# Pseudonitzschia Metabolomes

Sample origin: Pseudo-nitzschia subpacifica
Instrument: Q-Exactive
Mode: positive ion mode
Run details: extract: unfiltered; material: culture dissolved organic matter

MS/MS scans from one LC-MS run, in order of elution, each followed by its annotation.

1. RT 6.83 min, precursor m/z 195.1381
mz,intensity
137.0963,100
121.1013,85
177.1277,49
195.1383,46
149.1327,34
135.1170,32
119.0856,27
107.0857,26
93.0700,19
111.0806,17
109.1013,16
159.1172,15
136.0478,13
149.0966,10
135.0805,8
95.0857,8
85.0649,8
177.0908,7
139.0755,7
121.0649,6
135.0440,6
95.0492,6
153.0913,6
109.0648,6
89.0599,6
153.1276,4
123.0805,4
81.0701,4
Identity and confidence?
The ion is C12H19O2+. Estimated probability 1.00.
Assigned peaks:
- 81.0701 C6H9+
- 85.0649 C5H9O+
- 93.0700 C7H9+
- 95.0492 C6H7O+
- 95.0857 C7H11+
- 107.0857 C8H11+ loss of C4H8O2
- 109.0648 C7H9O+ loss of C5H10O
- 109.1013 C8H13+ loss of C4H6O2
- 111.0806 C7H11O+ loss of C5H8O
- 119.0856 C9H11+ loss of C3H8O2
- 121.0649 C8H9O+ loss of C4H10O
- 121.1013 C9H13+ loss of C3H6O2
- 123.0805 C8H11O+ loss of C4H8O
- 135.0805 C9H11O+ loss of C3H8O
- 135.1170 C10H15+ loss of C2H4O2
- 137.0963 C9H13O+ loss of C3H6O
- 139.0755 C8H11O2+ loss of C4H8
- 149.0966 C10H13O+ loss of C2H6O
- 149.1327 C11H17+ loss of CH2O2
- 153.0913 C9H13O2+ loss of C3H6
- 153.1276 C10H17O+ loss of C2H2O
- 159.1172 C12H15+ loss of 2 H2O
- 177.1277 C12H17O+ loss of H2O
- 195.1383 precursor

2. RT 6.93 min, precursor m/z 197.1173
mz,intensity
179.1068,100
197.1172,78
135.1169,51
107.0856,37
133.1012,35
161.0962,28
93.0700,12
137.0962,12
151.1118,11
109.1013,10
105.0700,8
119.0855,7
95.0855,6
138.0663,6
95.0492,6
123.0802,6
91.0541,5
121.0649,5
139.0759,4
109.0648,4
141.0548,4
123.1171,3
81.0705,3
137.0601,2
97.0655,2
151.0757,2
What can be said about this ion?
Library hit: Loliolide; C11H16O3; [M+H]+; CC1(C)CC(O)CC2(C)OC(=O)C=C12.
Assigned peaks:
- 81.0705 C6H9+
- 91.0541 C7H7+
- 93.0700 C7H9+
- 95.0492 C6H7O+
- 95.0855 C7H11+
- 105.0700 C8H9+ loss of C3H8O3
- 107.0856 C8H11+ loss of C3H6O3
- 109.0648 C7H9O+ loss of C4H8O2
- 109.1013 C8H13+ loss of C3H4O3
- 119.0855 C9H11+ loss of C2H6O3
- 121.0649 C8H9O+ loss of C3H8O2
- 123.0802 C8H11O+ loss of C3H6O2
- 123.1171 C9H15+ loss of C2H2O3
- 133.1012 C10H13+ loss of CH2O2 + H2O
- 135.1169 C10H15+ loss of CH2O3
- 137.0601 C8H9O2+ loss of C3H8O
- 137.0962 C9H13O+ loss of C2H4O2
- 151.0757 C9H11O2+ loss of C2H6O
- 151.1118 C10H15O+ loss of CH2O2
- 161.0962 C11H13O+ loss of 2 H2O
- 179.1068 C11H15O2+ loss of H2O
- 197.1172 precursor

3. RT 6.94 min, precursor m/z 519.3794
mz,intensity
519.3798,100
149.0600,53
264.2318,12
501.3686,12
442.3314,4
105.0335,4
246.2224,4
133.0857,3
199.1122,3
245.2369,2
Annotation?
The ion is C30H51N2O5+. Estimated probability 0.96.
Assigned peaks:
- 105.0335 C7H5O+
- 149.0600 C9H9O2+
- 199.1122 C14H15O+
- 246.2224 C17H28N+
- 264.2318 C17H30NO+
- 442.3314 C28H44NO3+ loss of C2H7NO2
- 501.3686 C30H49N2O4+ loss of H2O
- 519.3798 precursor

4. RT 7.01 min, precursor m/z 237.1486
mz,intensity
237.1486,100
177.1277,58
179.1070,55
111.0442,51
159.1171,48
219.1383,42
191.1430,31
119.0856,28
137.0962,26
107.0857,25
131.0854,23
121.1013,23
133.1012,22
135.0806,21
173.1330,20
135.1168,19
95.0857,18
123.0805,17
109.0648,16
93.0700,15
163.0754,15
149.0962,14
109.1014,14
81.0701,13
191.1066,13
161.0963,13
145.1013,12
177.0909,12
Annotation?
Likely formula C14H20O3 ([M+H]+, ion C14H21O3+). Estimated probability 0.87.
Assigned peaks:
- 81.0701 C6H9+
- 93.0700 C7H9+
- 95.0857 C7H11+
- 107.0857 C8H11+
- 109.0648 C7H9O+
- 109.1014 C8H13+
- 111.0442 C6H7O2+
- 119.0856 C9H11+
- 121.1013 C9H13+
- 123.0805 C8H11O+
- 131.0854 C10H11+
- 133.1012 C10H13+
- 135.0806 C9H11O+
- 135.1168 C10H15+
- 137.0962 C9H13O+
- 145.1013 C11H13+ loss of C3H8O3
- 149.0962 C10H13O+ loss of C4H8O2
- 159.1171 C12H15+ loss of C2H6O3
- 161.0963 C11H13O+ loss of C3H8O2
- 163.0754 C10H11O2+ loss of C4H10O
- 173.1330 C13H17+ loss of CH2O2 + H2O
- 177.0909 C11H13O2+ loss of C3H8O
- 177.1277 C12H17O+ loss of C2H4O2
- 179.1070 C11H15O2+ loss of C3H6O
- 191.1066 C12H15O2+ loss of C2H6O
- 191.1430 C13H19O+ loss of CH2O2
- 219.1383 C14H19O2+ loss of H2O
- 237.1486 precursor

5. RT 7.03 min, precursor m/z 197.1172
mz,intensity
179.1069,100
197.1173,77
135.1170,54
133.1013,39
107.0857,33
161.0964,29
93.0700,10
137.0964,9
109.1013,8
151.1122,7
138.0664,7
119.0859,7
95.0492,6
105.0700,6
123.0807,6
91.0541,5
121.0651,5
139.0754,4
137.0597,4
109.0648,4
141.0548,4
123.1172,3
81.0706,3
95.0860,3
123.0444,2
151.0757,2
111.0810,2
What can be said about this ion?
[M+H]+ of Loliolide (C11H16O3); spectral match. OC1CC(C)(C)C2=CC(=O)OC2(C)C1.
Assigned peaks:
- 81.0706 C6H9+
- 91.0541 C7H7+
- 93.0700 C7H9+
- 95.0492 C6H7O+
- 95.0860 C7H11+
- 105.0700 C8H9+ loss of C3H8O3
- 107.0857 C8H11+ loss of C3H6O3
- 109.0648 C7H9O+ loss of C4H8O2
- 109.1013 C8H13+ loss of C3H4O3
- 119.0859 C9H11+ loss of C2H6O3
- 121.0651 C8H9O+ loss of C3H8O2
- 123.0444 C7H7O2+ loss of C4H10O
- 123.0807 C8H11O+ loss of C3H6O2
- 123.1172 C9H15+ loss of C2H2O3
- 133.1013 C10H13+ loss of CH2O2 + H2O
- 135.1170 C10H15+ loss of CH2O3
- 137.0597 C8H9O2+ loss of C3H8O
- 137.0964 C9H13O+ loss of C2H4O2
- 151.0757 C9H11O2+ loss of C2H6O
- 151.1122 C10H15O+ loss of CH2O2
- 161.0964 C11H13O+ loss of 2 H2O
- 179.1069 C11H15O2+ loss of H2O
- 197.1173 precursor

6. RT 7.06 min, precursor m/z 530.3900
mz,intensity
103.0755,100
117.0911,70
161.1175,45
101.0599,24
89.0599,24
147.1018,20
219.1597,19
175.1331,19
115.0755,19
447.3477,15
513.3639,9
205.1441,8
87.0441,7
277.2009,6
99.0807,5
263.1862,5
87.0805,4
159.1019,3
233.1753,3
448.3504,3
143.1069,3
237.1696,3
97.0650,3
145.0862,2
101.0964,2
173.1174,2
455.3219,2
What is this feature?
Likely formula C25H52O10 ([M+NH4]+, ion C25H56NO10+). Class: Organooxygen compounds. Estimated probability 0.97.
Assigned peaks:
- 87.0441 C4H7O2+
- 87.0805 C5H11O+
- 89.0599 C4H9O2+
- 99.0807 C6H11O+
- 101.0599 C5H9O2+
- 103.0755 C5H11O2+
- 115.0755 C6H11O2+
- 117.0911 C6H13O2+
- 147.1018 C7H15O3+
- 161.1175 C8H17O3+
- 175.1331 C9H19O3+
- 205.1441 C10H21O4+
- 219.1597 C11H23O4+
- 263.1862 C13H27O5+
- 277.2009 C14H29O5+
- 513.3639 C25H53O10+ loss of NH3

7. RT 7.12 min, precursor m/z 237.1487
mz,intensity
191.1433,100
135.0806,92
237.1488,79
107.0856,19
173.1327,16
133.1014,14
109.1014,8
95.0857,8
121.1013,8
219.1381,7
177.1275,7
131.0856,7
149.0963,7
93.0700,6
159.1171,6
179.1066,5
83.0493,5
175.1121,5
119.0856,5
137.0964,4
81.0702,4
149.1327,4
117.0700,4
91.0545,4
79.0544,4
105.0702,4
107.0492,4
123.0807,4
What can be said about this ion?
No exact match. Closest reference: Terrecyclic Acid, C=C1C(=O)CC2C3CCC(C(=O)O)C12CC3(C)C ([M+H]+ 249.1485), shifted by -12.0000 (-C). Formula C14H20O3, [M+H]+. The formula is firmer than the structure.
Assigned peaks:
- 81.0702 C6H9+
- 93.0700 C7H9+
- 95.0857 C7H11+
- 105.0702 C8H9+
- 107.0856 C8H11+
- 109.1014 C8H13+
- 119.0856 C9H11+
- 121.1013 C9H13+
- 123.0807 C8H11O+
- 131.0856 C10H11+
- 133.1014 C10H13+
- 135.0806 C9H11O+
- 149.0963 C10H13O+ loss of C4H8O2
- 149.1327 C11H17+ loss of C3H4O3
- 159.1171 C12H15+ loss of C2H6O3
- 173.1327 C13H17+ loss of CH2O2 + H2O
- 175.1121 C12H15O+ loss of C2H6O2
- 177.1275 C12H17O+ loss of C2H4O2
- 191.1433 C13H19O+ loss of CH2O2
- 219.1381 C14H19O2+ loss of H2O
- 237.1488 precursor

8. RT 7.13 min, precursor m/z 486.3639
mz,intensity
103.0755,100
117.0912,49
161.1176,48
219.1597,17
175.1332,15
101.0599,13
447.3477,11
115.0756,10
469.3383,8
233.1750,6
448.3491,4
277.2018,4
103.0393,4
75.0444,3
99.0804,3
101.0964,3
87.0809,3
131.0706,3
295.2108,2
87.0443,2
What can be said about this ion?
Likely formula C23H48O9 ([M+NH4]+, ion C23H52NO9+). Estimated probability 0.99.
Assigned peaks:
- 101.0599 C5H9O2+
- 103.0755 C5H11O2+
- 115.0756 C6H11O2+
- 117.0912 C6H13O2+
- 161.1176 C8H17O3+
- 175.1332 C9H19O3+
- 219.1597 C11H23O4+
- 233.1750 C12H25O4+
- 469.3383 C23H49O9+ loss of NH3

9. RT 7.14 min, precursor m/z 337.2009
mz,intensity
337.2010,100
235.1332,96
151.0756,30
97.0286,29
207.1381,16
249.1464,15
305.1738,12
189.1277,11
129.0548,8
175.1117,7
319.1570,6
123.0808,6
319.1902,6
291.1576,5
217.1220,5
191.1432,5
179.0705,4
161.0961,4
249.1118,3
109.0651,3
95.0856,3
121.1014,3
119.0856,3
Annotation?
The ion is C19H29O5+. Estimated probability 1.00.
Assigned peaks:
- 97.0286 C5H5O2+
- 123.0808 C8H11O+
- 129.0548 C6H9O3+
- 151.0756 C9H11O2+
- 161.0961 C11H13O+
- 175.1117 C12H15O+
- 179.0705 C10H11O3+
- 189.1277 C13H17O+
- 191.1432 C13H19O+
- 207.1381 C13H19O2+
- 217.1220 C14H17O2+
- 235.1332 C14H19O3+
- 319.1902 C19H27O4+ loss of H2O
- 337.2010 precursor

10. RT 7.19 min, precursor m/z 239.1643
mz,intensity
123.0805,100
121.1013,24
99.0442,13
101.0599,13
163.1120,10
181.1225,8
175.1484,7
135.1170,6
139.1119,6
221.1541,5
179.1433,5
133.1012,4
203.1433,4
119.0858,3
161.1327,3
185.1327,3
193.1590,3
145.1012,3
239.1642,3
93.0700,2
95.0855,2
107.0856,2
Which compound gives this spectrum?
The ion is C14H23O3+. Estimated probability 0.97.
Assigned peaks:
- 99.0442 C5H7O2+
- 101.0599 C5H9O2+
- 121.1013 C9H13+
- 123.0805 C8H11O+
- 133.1012 C10H13+
- 135.1170 C10H15+
- 139.1119 C9H15O+
- 163.1120 C11H15O+ loss of C3H8O2
- 175.1484 C13H19+ loss of CH2O2 + H2O
- 179.1433 C12H19O+ loss of C2H4O2
- 181.1225 C11H17O2+ loss of C3H6O
- 221.1541 C14H21O2+ loss of H2O
- 239.1642 precursor

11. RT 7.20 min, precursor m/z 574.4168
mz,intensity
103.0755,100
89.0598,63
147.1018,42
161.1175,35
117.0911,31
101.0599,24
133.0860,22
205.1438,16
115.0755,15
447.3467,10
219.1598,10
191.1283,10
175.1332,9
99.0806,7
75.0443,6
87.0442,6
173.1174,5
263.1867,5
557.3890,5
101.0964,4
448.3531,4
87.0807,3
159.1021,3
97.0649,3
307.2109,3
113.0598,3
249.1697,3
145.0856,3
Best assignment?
Likely formula C27H56O11 ([M+NH4]+, ion C27H60NO11+). Class: Organooxygen compounds. Estimated probability 0.97.
Assigned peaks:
- 75.0443 C3H7O2+
- 87.0442 C4H7O2+
- 89.0598 C4H9O2+
- 99.0806 C6H11O+
- 101.0599 C5H9O2+
- 101.0964 C6H13O+
- 103.0755 C5H11O2+
- 115.0755 C6H11O2+
- 117.0911 C6H13O2+
- 133.0860 C6H13O3+
- 147.1018 C7H15O3+
- 161.1175 C8H17O3+
- 173.1174 C9H17O3+
- 175.1332 C9H19O3+
- 191.1283 C9H19O4+
- 205.1438 C10H21O4+
- 219.1598 C11H23O4+
- 557.3890 C27H57O11+ loss of NH3

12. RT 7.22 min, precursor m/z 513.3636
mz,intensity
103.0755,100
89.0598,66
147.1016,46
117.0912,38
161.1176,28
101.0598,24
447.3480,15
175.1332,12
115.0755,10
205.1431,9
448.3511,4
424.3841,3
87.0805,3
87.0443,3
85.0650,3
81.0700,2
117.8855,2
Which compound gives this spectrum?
Likely formula C25H52O10 ([M+H]+, ion C25H53O10+). Estimated probability 0.95.
Assigned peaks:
- 89.0598 C4H9O2+
- 101.0598 C5H9O2+
- 103.0755 C5H11O2+
- 115.0755 C6H11O2+
- 117.0912 C6H13O2+
- 147.1016 C7H15O3+
- 161.1176 C8H17O3+
- 175.1332 C9H19O3+
- 205.1431 C10H21O4+

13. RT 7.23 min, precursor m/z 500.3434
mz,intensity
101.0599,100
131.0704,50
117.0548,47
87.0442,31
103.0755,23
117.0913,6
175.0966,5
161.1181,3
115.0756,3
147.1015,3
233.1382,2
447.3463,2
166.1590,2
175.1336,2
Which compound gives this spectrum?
Likely formula C23H46O10 ([M+NH4]+, ion C23H50NO10+). Estimated probability 0.97.
Candidates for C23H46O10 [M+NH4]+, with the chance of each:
- CCCCOCCOCCOCCOCCOCCOCCOCCOCCC(=O)OCC 20%
- CCC(C)COCCOCCOCCOCCOCCOCCOCCOCCC(=O)OC 4%
- none of these 76%
Assigned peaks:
- 87.0442 C4H7O2+
- 101.0599 C5H9O2+
- 103.0755 C5H11O2+
- 117.0548 C5H9O3+
- 117.0913 C6H13O2+
- 131.0704 C6H11O3+
- 175.0966 C8H15O4+

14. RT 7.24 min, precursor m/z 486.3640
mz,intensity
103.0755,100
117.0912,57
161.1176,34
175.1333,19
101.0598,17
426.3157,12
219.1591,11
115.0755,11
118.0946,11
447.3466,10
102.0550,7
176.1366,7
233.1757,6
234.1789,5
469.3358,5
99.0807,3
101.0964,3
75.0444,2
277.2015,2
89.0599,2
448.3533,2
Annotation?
Likely formula C23H48O9 ([M+NH4]+, ion C23H52NO9+). Estimated probability 0.97.
Assigned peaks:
- 101.0598 C5H9O2+
- 103.0755 C5H11O2+
- 115.0755 C6H11O2+
- 117.0912 C6H13O2+
- 161.1176 C8H17O3+
- 175.1333 C9H19O3+
- 219.1591 C11H23O4+
- 233.1757 C12H25O4+

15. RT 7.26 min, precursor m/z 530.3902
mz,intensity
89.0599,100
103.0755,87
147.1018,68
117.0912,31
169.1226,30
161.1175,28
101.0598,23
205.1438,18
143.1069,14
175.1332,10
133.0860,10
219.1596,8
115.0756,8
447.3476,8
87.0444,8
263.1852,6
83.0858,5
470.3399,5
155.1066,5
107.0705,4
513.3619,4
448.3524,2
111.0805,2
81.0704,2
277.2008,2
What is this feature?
Likely formula C25H52O10 ([M+NH4]+, ion C25H56NO10+). Class: Organooxygen compounds. Estimated probability 0.95.
Assigned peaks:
- 83.0858 C6H11+
- 87.0444 C4H7O2+
- 89.0599 C4H9O2+
- 101.0598 C5H9O2+
- 103.0755 C5H11O2+
- 107.0705 C4H11O3+
- 115.0756 C6H11O2+
- 117.0912 C6H13O2+
- 133.0860 C6H13O3+
- 143.1069 C8H15O2+
- 147.1018 C7H15O3+
- 155.1066 C9H15O2+
- 161.1175 C8H17O3+
- 169.1226 C10H17O2+
- 175.1332 C9H19O3+
- 205.1438 C10H21O4+
- 219.1596 C11H23O4+
- 263.1852 C13H27O5+

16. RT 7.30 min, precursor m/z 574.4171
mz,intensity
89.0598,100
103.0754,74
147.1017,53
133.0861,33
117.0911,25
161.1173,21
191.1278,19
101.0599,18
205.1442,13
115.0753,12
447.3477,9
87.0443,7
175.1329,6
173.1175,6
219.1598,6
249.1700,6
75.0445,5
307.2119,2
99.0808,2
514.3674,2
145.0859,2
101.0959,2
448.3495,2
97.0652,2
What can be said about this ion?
Likely formula C27H56O11 ([M+NH4]+, ion C27H60NO11+). Estimated probability 0.97.
Assigned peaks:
- 75.0445 C3H7O2+
- 87.0443 C4H7O2+
- 89.0598 C4H9O2+
- 101.0599 C5H9O2+
- 103.0754 C5H11O2+
- 115.0753 C6H11O2+
- 117.0911 C6H13O2+
- 133.0861 C6H13O3+
- 147.1017 C7H15O3+
- 161.1173 C8H17O3+
- 173.1175 C9H17O3+
- 175.1329 C9H19O3+
- 191.1278 C9H19O4+
- 205.1442 C10H21O4+
- 219.1598 C11H23O4+
- 249.1700 C12H25O5+

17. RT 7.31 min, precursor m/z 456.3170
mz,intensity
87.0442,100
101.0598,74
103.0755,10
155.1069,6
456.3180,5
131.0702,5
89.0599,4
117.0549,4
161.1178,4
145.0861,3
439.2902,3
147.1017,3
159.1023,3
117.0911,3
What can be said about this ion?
Likely formula C21H42O9 ([M+NH4]+, ion C21H46NO9+). Estimated probability 0.94.
Assigned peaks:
- 87.0442 C4H7O2+
- 89.0599 C4H9O2+
- 101.0598 C5H9O2+
- 103.0755 C5H11O2+
- 131.0702 C6H11O3+
- 155.1069 C9H15O2+
- 456.3180 precursor

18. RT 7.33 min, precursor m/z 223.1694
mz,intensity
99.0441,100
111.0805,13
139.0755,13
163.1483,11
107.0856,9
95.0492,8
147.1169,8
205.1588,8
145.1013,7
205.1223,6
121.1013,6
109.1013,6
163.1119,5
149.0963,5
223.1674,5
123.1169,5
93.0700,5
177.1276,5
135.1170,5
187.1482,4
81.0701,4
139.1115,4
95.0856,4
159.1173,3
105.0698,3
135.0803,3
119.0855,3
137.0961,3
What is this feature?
The ion is C14H23O2+. Estimated probability 1.00.
Assigned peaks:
- 81.0701 C6H9+
- 93.0700 C7H9+
- 95.0492 C6H7O+
- 95.0856 C7H11+
- 99.0441 C5H7O2+
- 107.0856 C8H11+
- 109.1013 C8H13+
- 111.0805 C7H11O+
- 121.1013 C9H13+
- 123.1169 C9H15+
- 135.1170 C10H15+ loss of C4H8O2
- 139.0755 C8H11O2+ loss of C6H12
- 139.1115 C9H15O+ loss of C5H8O
- 145.1013 C11H13+ loss of C3H10O2
- 147.1169 C11H15+ loss of C3H8O2
- 149.0963 C10H13O+ loss of C4H10O
- 163.1119 C11H15O+ loss of C3H8O
- 163.1483 C12H19+ loss of C2H4O2
- 177.1276 C12H17O+ loss of C2H6O
- 187.1482 C14H19+ loss of 2 H2O
- 205.1588 C14H21O+ loss of H2O
- 223.1674 precursor

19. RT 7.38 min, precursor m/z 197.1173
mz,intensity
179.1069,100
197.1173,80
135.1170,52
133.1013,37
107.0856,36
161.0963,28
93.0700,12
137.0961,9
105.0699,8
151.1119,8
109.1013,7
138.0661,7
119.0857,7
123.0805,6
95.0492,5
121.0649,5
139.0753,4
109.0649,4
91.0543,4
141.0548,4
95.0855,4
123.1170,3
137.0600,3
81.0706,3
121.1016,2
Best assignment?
Level 2: Loliolide | C11H16O3 | [M+H]+ | CC1(C)CC(O)CC2(C)OC(=O)C=C12 No standard was run, so an isomer is possible.
Assigned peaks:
- 81.0706 C6H9+
- 91.0543 C7H7+
- 93.0700 C7H9+
- 95.0492 C6H7O+
- 95.0855 C7H11+
- 105.0699 C8H9+ loss of C3H8O3
- 107.0856 C8H11+ loss of C3H6O3
- 109.0649 C7H9O+ loss of C4H8O2
- 109.1013 C8H13+ loss of C3H4O3
- 119.0857 C9H11+ loss of C2H6O3
- 121.0649 C8H9O+ loss of C3H8O2
- 123.0805 C8H11O+ loss of C3H6O2
- 123.1170 C9H15+ loss of C2H2O3
- 133.1013 C10H13+ loss of CH2O2 + H2O
- 135.1170 C10H15+ loss of CH2O3
- 137.0600 C8H9O2+ loss of C3H8O
- 137.0961 C9H13O+ loss of C2H4O2
- 151.1119 C10H15O+ loss of CH2O2
- 161.0963 C11H13O+ loss of 2 H2O
- 179.1069 C11H15O2+ loss of H2O
- 197.1173 precursor

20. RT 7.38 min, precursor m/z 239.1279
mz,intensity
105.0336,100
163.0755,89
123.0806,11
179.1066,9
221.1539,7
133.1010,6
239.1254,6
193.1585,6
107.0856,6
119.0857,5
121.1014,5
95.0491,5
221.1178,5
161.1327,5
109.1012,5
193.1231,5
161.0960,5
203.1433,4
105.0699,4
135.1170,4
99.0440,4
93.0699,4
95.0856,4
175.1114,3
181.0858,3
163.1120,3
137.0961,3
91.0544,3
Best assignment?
Likely formula C13H18O4 ([M+H]+, ion C13H19O4+). Estimated probability 0.93.
Assigned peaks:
- 95.0491 C6H7O+
- 105.0336 C7H5O+
- 107.0856 C8H11+
- 109.1012 C8H13+
- 119.0857 C9H11+
- 121.1014 C9H13+
- 123.0806 C8H11O+
- 133.1010 C10H13+
- 161.0960 C11H13O+ loss of C2H6O3
- 161.1327 C12H17+ loss of CH2O4
- 163.0755 C10H11O2+ loss of C3H8O2
- 179.1066 C11H15O2+ loss of C2H4O2
- 193.1231 C12H17O2+ loss of CH2O2
- 221.1178 C13H17O3+ loss of H2O
- 239.1254 precursor

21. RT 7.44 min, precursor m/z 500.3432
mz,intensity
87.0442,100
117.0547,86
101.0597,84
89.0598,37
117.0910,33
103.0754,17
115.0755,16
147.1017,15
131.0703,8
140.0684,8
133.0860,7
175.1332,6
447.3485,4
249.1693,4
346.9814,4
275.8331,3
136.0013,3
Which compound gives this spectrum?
Likely formula C23H46O10 ([M+NH4]+, ion C23H50NO10+). Estimated probability 0.97.
Candidates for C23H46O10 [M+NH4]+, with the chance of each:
- CCCCOCCOCCOCCOCCOCCOCCOCCOCCC(=O)OCC 20%
- CCC(C)COCCOCCOCCOCCOCCOCCOCCOCCC(=O)OC 4%
- none of these 76%
Assigned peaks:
- 87.0442 C4H7O2+
- 89.0598 C4H9O2+
- 101.0597 C5H9O2+
- 103.0754 C5H11O2+
- 115.0755 C6H11O2+
- 117.0547 C5H9O3+
- 117.0910 C6H13O2+
- 131.0703 C6H11O3+
- 133.0860 C6H13O3+
- 147.1017 C7H15O3+
- 175.1332 C9H19O3+
- 249.1693 C12H25O5+

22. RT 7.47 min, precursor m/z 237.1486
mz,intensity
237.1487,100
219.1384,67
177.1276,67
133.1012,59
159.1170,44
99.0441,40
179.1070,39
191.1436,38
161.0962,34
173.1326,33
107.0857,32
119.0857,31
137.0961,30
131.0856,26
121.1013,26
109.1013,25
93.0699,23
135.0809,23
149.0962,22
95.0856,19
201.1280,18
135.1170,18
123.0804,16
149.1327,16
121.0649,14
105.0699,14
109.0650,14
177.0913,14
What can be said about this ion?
Likely formula C14H20O3 ([M+H]+, ion C14H21O3+). Estimated probability 0.83.
Assigned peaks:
- 93.0699 C7H9+
- 95.0856 C7H11+
- 99.0441 C5H7O2+
- 105.0699 C8H9+
- 107.0857 C8H11+
- 109.0650 C7H9O+
- 109.1013 C8H13+
- 119.0857 C9H11+
- 121.0649 C8H9O+
- 121.1013 C9H13+
- 123.0804 C8H11O+
- 131.0856 C10H11+
- 133.1012 C10H13+
- 135.0809 C9H11O+
- 135.1170 C10H15+
- 137.0961 C9H13O+
- 149.0962 C10H13O+ loss of C4H8O2
- 149.1327 C11H17+ loss of C3H4O3
- 159.1170 C12H15+ loss of C2H6O3
- 161.0962 C11H13O+ loss of C3H8O2
- 173.1326 C13H17+ loss of CH2O2 + H2O
- 177.0913 C11H13O2+ loss of C3H8O
- 177.1276 C12H17O+ loss of C2H4O2
- 179.1070 C11H15O2+ loss of C3H6O
- 191.1436 C13H19O+ loss of CH2O2
- 201.1280 C14H17O+ loss of 2 H2O
- 219.1384 C14H19O2+ loss of H2O
- 237.1487 precursor
